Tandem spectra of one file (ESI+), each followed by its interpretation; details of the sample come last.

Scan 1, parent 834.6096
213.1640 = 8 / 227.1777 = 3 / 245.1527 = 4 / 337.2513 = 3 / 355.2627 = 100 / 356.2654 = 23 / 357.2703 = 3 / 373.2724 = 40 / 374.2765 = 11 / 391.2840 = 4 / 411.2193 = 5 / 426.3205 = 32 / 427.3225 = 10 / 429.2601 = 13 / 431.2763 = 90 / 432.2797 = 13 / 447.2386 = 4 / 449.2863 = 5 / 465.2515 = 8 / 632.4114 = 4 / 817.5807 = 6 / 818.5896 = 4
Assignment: Composition C48H84NO10+; not identified further. Likely class: Steroids and steroid derivatives. It comes off at 3.5 min.
Peak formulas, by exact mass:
  213.1640 C16H21+
  245.1527 C16H21O2+
  355.2627 C24H35O2+
  373.2724 C24H37O3+
  411.2193 C18H35O10+
  426.3205 C24H44NO5+
  429.2601 C26H37O5+
  431.2763 C26H39O5+
  449.2863 C26H41O6+
  817.5807 C48H81O10+ loss of NH3

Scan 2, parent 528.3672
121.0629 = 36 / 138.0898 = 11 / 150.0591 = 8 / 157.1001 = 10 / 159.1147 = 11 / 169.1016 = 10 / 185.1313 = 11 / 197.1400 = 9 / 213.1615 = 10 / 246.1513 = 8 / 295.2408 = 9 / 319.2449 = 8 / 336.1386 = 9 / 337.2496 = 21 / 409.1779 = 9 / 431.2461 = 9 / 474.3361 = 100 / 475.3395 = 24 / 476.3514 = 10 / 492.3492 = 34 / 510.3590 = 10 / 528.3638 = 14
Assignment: Likely formula C32H49NO5 ([M+H]+, ion C32H50NO5+). Likely class: Steroids and steroid derivatives. It comes off at 3.6 min.
Possible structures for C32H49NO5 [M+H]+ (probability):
  COc1ccccc1CNC(=O)CCC(C)C1CCC2C3C(O)CC4CC(O)CCC4(C)C3CC(O)C12C, p=10%
  COc1ccc(CNC(=O)CCC(C)C2CCC3C4C(O)CC5CC(O)CCC5(C)C4CC(O)C23C)cc1, p=5%
  not listed, p=85%
Peak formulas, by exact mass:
  121.0629 C8H9O+
  138.0898 C8H12NO+
  157.1001 C12H13+
  159.1147 C12H15+
  185.1313 C14H17+
  213.1615 C16H21+
  295.2408 C22H31+
  319.2449 C17H35O5+
  337.2496 C24H33O+
  474.3361 C32H44NO2+ loss of 3 H2O
  528.3638 C32H50NO5+ precursor

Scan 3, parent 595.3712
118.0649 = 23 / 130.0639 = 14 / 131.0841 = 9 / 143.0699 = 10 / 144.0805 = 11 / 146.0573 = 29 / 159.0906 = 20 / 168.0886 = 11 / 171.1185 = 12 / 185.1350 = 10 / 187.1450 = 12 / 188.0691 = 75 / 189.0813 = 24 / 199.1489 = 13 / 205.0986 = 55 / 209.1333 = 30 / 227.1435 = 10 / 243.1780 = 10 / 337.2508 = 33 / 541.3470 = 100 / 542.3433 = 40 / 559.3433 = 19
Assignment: C35H50N2O6, [M+H]+: Trp-CA or an isomer (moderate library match). CC(CCC(=O)NC(Cc1c[nH]c2ccccc12)C(=O)O)C1CCC2C3C(O)CC4CC(O)CCC4(C)C3CC(O)C12C. It comes off at 3.7 min.
Peak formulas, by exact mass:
  118.0649 C8H8N+
  130.0639 C9H8N+
  131.0841 C10H11+
  144.0805 C10H10N+
  159.0906 C10H11N2+
  188.0691 C11H10NO2+
  205.0986 C16H13+
  337.2508 C24H33O+
  541.3470 C33H49O6+ loss of C2H2N2

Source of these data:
Organism or sample type: Homo sapiens
Mass spectrometer: maXis
Study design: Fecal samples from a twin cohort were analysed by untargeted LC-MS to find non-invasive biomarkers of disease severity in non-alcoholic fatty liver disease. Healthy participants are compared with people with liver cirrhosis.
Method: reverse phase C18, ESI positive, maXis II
Extract: methanol-water (1:1)
Material: feces
Clinical group: healthy
Project: twin study
